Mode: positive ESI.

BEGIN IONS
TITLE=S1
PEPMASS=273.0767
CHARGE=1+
273.076 100 precursor
123.044 28 C7H7O2+
179.034 14 C9H7O4+ loss of C6H6O
227.071 10 C14H11O3+ loss of CH2O2
255.066 9 C15H11O4+ loss of H2O
151.041 8
153.018 5 C7H5O4+
225.055 4 C14H9O3+ loss of CH4O2
107.049 4 C7H7O+
256.068 2
245.078 2
228.074 2
124.047 2
121.029 2 C7H5O2+
199.074 2
180.039 2
95.048 1
226.061 1
END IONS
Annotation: Composition C15H13O5+; not identified further. Class: Isoflavonoids. RT 4.1 min.

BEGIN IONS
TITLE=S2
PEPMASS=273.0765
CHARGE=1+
273.077 100 precursor
123.045 27 C7H7O2+
179.035 21 C9H7O4+ loss of C6H6O
255.066 13 C15H11O4+ loss of H2O
151.039 10 C8H7O3+
227.072 9 C14H11O3+ loss of CH2O2
153.019 7 C7H5O4+
107.050 6 C7H7O+
225.057 5
95.049 3 C6H7O+
256.068 3
245.082 2 C14H13O4+ loss of CO
181.066 2
152.043 2
180.038 2
124.047 1
121.066 1
226.059 1
END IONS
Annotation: Composition C15H13O5+; not identified further. Class: Isoflavonoids. RT 4.1 min.

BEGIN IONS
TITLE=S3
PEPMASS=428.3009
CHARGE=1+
428.300 100 precursor
249.186 7 C16H25O2+
85.028 5 C4H5O2+
133.102 3 C10H13+
121.101 3 C9H13+
355.261 3
373.274 3
147.118 2 C11H15+
426.283 2
137.096 2 C9H13O+
221.191 2 C15H25O+
135.120 2
231.176 2 C16H23O+
171.116 2 C13H15+
333.210 2
159.120 1
149.098 1
144.103 1
END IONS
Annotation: Lipid: CAR 16:2;O2 (C23H41NO6, [M+H]+). Only the carbons, unsaturation and extra oxygens of the chain are known. RT 5.2 min.

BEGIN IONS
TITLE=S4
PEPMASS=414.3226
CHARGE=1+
414.321 100 precursor
395.295 15
85.028 15
144.103 10
118.085 10
133.098 7
397.295 7 C23H41O5+ loss of NH3
209.137 7
216.111 7
227.188 7
261.187 7
299.057 7
233.155 6
377.292 6 C23H39NO3+•
166.086 6 C9H12NO2+
285.156 6
98.074 6
173.130 6
END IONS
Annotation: Fragments are those of a acylcarnitine. Mass fits CAR 16:1;O, C23H43NO5, as [M+H]+. RT 5.4 min.

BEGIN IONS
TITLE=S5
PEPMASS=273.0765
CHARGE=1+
273.076 100 precursor
123.044 17 C7H7O2+
179.034 10 C9H7O4+ loss of C6H6O
255.067 6 C15H11O4+ loss of H2O
151.040 6
227.071 6 C14H11O3+ loss of CH2O2
153.019 4 C7H5O4+
225.057 3
107.050 3 C7H7O+
124.048 2
245.082 2 C14H13O4+ loss of CO
256.069 2
95.049 1 C6H7O+
228.073 1
199.076 1 C13H11O2+ loss of C2H2O3
180.035 1
181.063 1
152.046 1
END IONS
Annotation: Composition C15H13O5+; not identified further. Class: Isoflavonoids. RT 4.1 min.

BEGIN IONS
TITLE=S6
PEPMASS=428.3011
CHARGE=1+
428.301 100 precursor
249.186 8 C16H25O2+
85.027 6
355.262 5
144.102 4 C7H14NO2+
121.102 4
135.119 4
147.118 4 C11H15+
133.102 4 C10H13+
333.205 3 C20H29O4+ loss of C3H13NO2
391.282 3
426.279 3
411.291 3
143.088 3
165.122 2
351.216 2 C20H31O5+ loss of C3H11NO
187.148 2 C14H19+
373.276 2
END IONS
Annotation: Level 3: CAR 16:2;O2 | C23H41NO6 | [M+H]+. RT 5.3 min.

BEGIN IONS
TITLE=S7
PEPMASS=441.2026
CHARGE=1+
177.055 100 C10H9O3+
441.203 58 precursor
265.155 39 C14H21N2O3+
145.029 17 C9H5O2+
178.058 7
149.061 6 C9H9O2+
291.136 6 C15H19N2O4+
266.156 6
439.173 3
439.293 2
117.032 2
248.127 2 C14H18NO3+
END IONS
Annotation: C24H28N2O6, [M+H]+: Diferuloyl putrescine or an isomer (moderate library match). COc1cc(C=CC(=O)NCCCCNC(=O)C=Cc2ccc(O)c(OC)c2)ccc1O. Class: Benzenoids > Phenols. RT 3.9 min.

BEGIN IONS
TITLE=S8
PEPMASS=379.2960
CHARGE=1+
379.296 100 precursor
361.285 57 C22H37N2O2+ loss of H2O
344.260 23 C22H34NO2+ loss of H2O + NH3
362.289 14
273.185 11
163.076 7 C10H11O2+
175.075 6 C11H11O2+
245.190 6 C17H25O+
147.080 6 C10H11O+
175.112 5 C12H15O+
345.261 5
171.117 4 C13H15+
290.211 4 C18H28NO2+ loss of C4H11NO
203.107 3 C13H15O2+
255.176 3
227.181 3
123.118 3 C9H15+
129.071 3 C10H9+
END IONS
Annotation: Ion formula probably C22H39N2O3+. RT 5.1 min.

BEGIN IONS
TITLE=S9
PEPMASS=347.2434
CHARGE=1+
293.211 100 C18H29O3+ loss of 3 H2O
311.221 88 C18H31O4+ loss of 2 H2O
275.199 30 C18H27O2+ loss of H8O4
312.227 24
294.216 15
257.188 10
149.095 9 C10H13O+
123.117 8 C9H15+
265.216 8 C17H29O2+ loss of CH6O4
173.119 7
109.100 7
121.102 7 C9H13+
239.183 7
314.173 6
329.179 6
133.105 6
135.116 6
293.175 6
END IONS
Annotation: Likely formula C18H34O6 ([M+H]+, ion C18H35O6+). Class: Fatty Acyls. RT 4.7 min.
Structure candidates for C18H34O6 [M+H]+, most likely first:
  Phloionic acid, O=C(O)CCCCCCCC(O)C(O)CCCCCCCC(=O)O: 46%
  13-(2,3-dihydroxycyclopentyl)-6,7-dihydroxytridecanoic acid, O=C(O)CCCCC(O)C(O)CCCCCCC1CCC(O)C1O: 3%
  none of these: 51%

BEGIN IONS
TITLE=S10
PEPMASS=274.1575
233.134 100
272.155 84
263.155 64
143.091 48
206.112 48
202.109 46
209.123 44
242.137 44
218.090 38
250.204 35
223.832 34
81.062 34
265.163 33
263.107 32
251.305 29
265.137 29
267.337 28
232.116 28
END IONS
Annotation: Not annotated. RT 5.3 min.

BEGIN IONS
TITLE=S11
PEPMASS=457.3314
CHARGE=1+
457.331 100 precursor
439.323 66 C29H43O3+ loss of H2O
455.318 33
187.151 24
189.165 24
173.133 19 C13H17+
454.316 19
421.309 18 C29H41O2+ loss of 2 H2O
133.102 14
171.117 14 C13H15+
201.164 13 C15H21+
393.316 13 C28H41O+ loss of CH2O2 + H2O
145.101 13 C11H13+
185.133 13 C14H17+
440.326 12
437.306 12
159.117 12 C12H15+
163.152 12
END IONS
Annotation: Composition C29H45O4+; not identified further. RT 5.6 min.

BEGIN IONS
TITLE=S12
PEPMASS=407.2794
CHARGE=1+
371.258 100 C24H35O3+ loss of 2 H2O
353.249 99 C24H33O2+ loss of 3 H2O
405.264 72
389.270 53 C24H37O4+ loss of H2O
407.275 44
335.236 41 C24H31O+ loss of H8O4
354.255 27
387.256 25
390.269 22
369.238 21
175.114 19
351.230 18
211.150 18 C16H19+
185.132 17 C14H17+
159.117 17 C12H15+
370.242 15
157.104 15
372.261 14
END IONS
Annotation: Composition C24H39O5+; not identified further. Class: Steroids and steroid derivatives. RT 5.0 min.

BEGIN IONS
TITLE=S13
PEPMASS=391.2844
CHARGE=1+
355.264 100 C24H35O2+ loss of 2 H2O
373.274 58 C24H37O3+ loss of H2O
371.260 53
391.284 43 precursor
356.267 37
353.251 28
337.255 24 C24H33O+ loss of 3 H2O
389.269 23
374.282 16 C24H38O3+•
147.118 16
309.261 15
193.124 13 C12H17O2+
213.165 12 C16H21+
133.103 11
372.261 11
159.120 11
335.235 10
81.071 9 C6H9+
END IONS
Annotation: Composition C24H39O4+; not identified further. Class: Steroids and steroid derivatives. RT 4.6 min.

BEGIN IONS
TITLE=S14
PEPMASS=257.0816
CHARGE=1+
257.082 100 precursor
123.044 24 C7H7O2+
163.040 17 C9H7O3+ loss of C6H6O
135.046 7
137.025 5
107.050 3 C7H7O+
95.049 3 C6H7O+
124.048 2
121.065 1 C8H9O+
164.044 1
121.028 1 C7H5O2+
165.072 1
239.067 1
229.088 1 C14H13O3+ loss of CO
141.028 1
199.076 1 C13H11O2+ loss of C2H2O2
227.071 1 C14H11O3+ loss of CH2O
164.068 1
END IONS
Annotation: Formula C15H12O4, ion [M+H]+. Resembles Dihydrodaidzein (O=C1c2ccc(O)cc2OCC1c1ccc(O)cc1) but not peak for peak; possibly an isomer. Compound class: Isoflavonoids. RT 3.6 min.

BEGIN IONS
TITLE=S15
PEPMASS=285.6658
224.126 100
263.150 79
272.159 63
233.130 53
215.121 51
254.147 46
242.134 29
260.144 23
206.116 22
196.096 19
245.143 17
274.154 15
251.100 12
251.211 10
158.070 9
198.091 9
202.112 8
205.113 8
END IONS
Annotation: No annotation. RT 5.3 min.

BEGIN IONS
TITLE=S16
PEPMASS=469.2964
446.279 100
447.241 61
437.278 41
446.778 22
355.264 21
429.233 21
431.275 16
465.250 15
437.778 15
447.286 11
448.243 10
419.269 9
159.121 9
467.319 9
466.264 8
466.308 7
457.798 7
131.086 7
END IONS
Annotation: No confident match or formula. RT 5.3 min.

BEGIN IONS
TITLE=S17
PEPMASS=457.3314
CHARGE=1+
457.332 100 precursor
439.321 36 C29H43O3+ loss of H2O
187.149 23 C14H19+
227.180 19 C17H23+
421.312 18 C29H41O2+ loss of 2 H2O
147.117 16 C11H15+
455.318 16
440.326 16
175.148 15 C13H19+
233.155 15 C15H21O2+
437.304 14
159.117 14 C12H15+
145.100 12
454.311 10
149.133 10 C11H17+
409.309 10 C28H41O2+ loss of CH4O2
161.134 9
201.164 9 C15H21+
END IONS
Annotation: Composition C29H45O4+; not identified further. RT 5.6 min.

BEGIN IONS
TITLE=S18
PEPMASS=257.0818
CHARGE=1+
257.081 100 precursor
123.044 19 C7H7O2+
163.040 13 C9H7O3+ loss of C6H6O
255.066 9
137.023 4 C7H5O3+
107.050 4 C7H7O+
135.046 3
95.049 2 C6H7O+
124.048 2
200.081 2
164.044 2
229.087 1 C14H13O3+ loss of CO
121.066 1 C8H9O+
199.077 1 C13H11O2+ loss of C2H2O2
227.070 1 C14H11O3+ loss of CH2O
121.030 1
228.076 1
182.068 1
END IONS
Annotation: Formula C15H12O4, ion [M+H]+. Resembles Dihydrodaidzein (c12cc(O)ccc1C(=O)C(c1ccc(O)cc1)CO2) but not peak for peak; possibly an isomer. Class: Phenylpropanoids and polyketides > Isoflavonoids. RT 3.6 min.

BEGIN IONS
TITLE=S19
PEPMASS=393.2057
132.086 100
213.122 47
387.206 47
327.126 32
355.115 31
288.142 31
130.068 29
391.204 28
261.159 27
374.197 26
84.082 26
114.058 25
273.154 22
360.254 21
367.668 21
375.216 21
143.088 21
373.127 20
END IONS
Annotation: Unassigned. RT 3.6 min.

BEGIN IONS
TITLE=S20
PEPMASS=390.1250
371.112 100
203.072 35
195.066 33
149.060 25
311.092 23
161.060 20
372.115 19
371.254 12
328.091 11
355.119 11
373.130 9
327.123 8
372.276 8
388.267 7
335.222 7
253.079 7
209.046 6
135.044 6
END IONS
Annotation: No confident match or formula. RT 3.9 min.

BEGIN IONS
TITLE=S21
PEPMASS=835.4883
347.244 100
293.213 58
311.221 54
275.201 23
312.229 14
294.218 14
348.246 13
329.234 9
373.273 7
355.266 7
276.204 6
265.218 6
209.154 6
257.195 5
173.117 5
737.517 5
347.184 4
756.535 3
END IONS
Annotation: Not annotated. RT 4.7 min.

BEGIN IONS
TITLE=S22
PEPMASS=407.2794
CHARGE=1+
371.258 100 C24H35O3+ loss of 2 H2O
389.269 76 C24H37O4+ loss of H2O
353.247 69 C24H33O2+ loss of 3 H2O
407.280 35 precursor
213.165 29 C16H21+
372.262 25
390.269 23
354.252 19
325.252 18 C23H33O+ loss of CH6O4
199.148 16 C15H19+
335.235 12
209.134 12 C16H17+
157.101 11 C12H13+
343.263 11 C23H35O2+ loss of CH2O2 + H2O
231.176 10 C16H23O+
145.101 10 C11H13+
161.132 10
307.243 9 C23H31+
END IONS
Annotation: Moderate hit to 3-alpha-7-beta-12-keto, CC(CCC(=O)O)C1CCC2C3C(O)CC4CC(O)CCC4(C)C3CC(=O)C12C; C24H38O5 as [M+H]+. The formula is firmer than the structure. Compound class: Steroids and steroid derivatives. RT 4.5 min.

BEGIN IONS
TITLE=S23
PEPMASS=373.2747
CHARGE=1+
373.275 100 precursor
355.262 33 C24H35O2+ loss of H2O
247.169 11 C16H23O2+
371.260 9
356.271 8 C24H36O2+•
339.260 8
371.239 8
159.117 7 C12H15+
337.249 7
145.101 7 C11H13+
147.118 6 C11H15+
135.118 5 C10H15+
318.213 5
221.155 5 C14H21O2+
353.250 5
213.160 5
241.192 5
106.067 5
END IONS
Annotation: Composition C24H37O3+; not identified further. Class: Steroids and steroid derivatives. RT 4.1 min.
Structure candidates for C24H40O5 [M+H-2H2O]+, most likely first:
  1,3,12-Trihydroxycholan-24-oic acid, CC(CCC(=O)O)C1CCC2C3CCC4CC(O)CC(O)C4(C)C3CC(O)C12C: 14%
  none of these: 86%

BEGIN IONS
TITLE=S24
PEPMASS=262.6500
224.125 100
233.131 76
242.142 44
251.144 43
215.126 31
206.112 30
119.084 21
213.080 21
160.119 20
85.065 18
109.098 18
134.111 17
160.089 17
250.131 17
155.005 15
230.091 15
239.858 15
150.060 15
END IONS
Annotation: No confident match or formula. RT 4.8 min.

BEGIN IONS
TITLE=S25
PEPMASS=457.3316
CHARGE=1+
457.331 100 precursor
439.321 44 C29H43O3+ loss of H2O
455.317 25
233.155 16 C15H21O2+
187.149 15 C14H19+
440.322 14
421.305 14
175.149 11 C13H19+
159.116 10
133.101 10 C10H13+
145.102 10 C11H13+
437.305 10
273.183 10
454.318 9
203.181 9 C15H23+
173.133 9 C13H17+
227.180 9 C17H23+
201.166 8
END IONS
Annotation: Composition C29H45O4+; not identified further. RT 5.6 min.

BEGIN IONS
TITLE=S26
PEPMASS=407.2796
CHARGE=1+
389.269 100 C24H37O4+ loss of H2O
353.248 99 C24H33O2+ loss of 3 H2O
371.259 73 C24H35O3+ loss of 2 H2O
407.279 47 precursor
390.275 20
354.250 19
213.165 16 C16H21+
307.241 15
372.263 15
335.239 15 C24H31O+ loss of H8O4
243.140 13
369.242 9
171.118 8 C13H15+
199.149 8 C15H19+
197.133 7 C15H17+
159.116 7 C12H15+
231.175 7 C16H23O+
183.116 5
END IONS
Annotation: Formula C24H38O5, ion [M+H]+. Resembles 3-alpha-7-beta-12-keto (CC(CCC(=O)O)C1CCC2C3C(O)CC4CC(O)CCC4(C)C3CC(=O)C12C) but not peak for peak; possibly an isomer. Class: Lipids and lipid-like molecules / Steroids and steroid derivatives. RT 5.2 min.

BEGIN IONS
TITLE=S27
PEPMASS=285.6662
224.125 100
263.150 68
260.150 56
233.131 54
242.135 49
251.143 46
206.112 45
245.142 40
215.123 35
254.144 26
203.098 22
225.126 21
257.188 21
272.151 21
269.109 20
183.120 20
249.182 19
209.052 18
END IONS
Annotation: No confident match or formula. RT 5.0 min.

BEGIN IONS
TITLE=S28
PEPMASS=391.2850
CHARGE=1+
355.264 100 C24H35O2+ loss of 2 H2O
373.275 47 C24H37O3+ loss of H2O
391.283 42 precursor
371.258 42
389.270 34
337.252 28 C24H33O+ loss of 3 H2O
353.249 26
356.267 18
309.257 17 C23H33+ loss of CH6O4
147.116 17
374.279 15
145.102 14 C11H13+
372.263 13
193.123 11 C12H17O2+
135.116 10 C10H15+
245.154 10 C16H21O2+
335.239 10
131.086 9 C10H11+
END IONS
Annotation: Composition C24H39O4+; not identified further. Class: Steroids and steroid derivatives. RT 4.6 min.

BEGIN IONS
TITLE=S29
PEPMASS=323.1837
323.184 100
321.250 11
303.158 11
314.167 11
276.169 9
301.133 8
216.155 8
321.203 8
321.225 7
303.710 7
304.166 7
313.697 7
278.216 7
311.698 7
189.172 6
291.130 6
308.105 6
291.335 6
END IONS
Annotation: No annotation. RT 5.1 min.

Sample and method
Source: Mus musculus
Mass spectrometer: maXis
Preparation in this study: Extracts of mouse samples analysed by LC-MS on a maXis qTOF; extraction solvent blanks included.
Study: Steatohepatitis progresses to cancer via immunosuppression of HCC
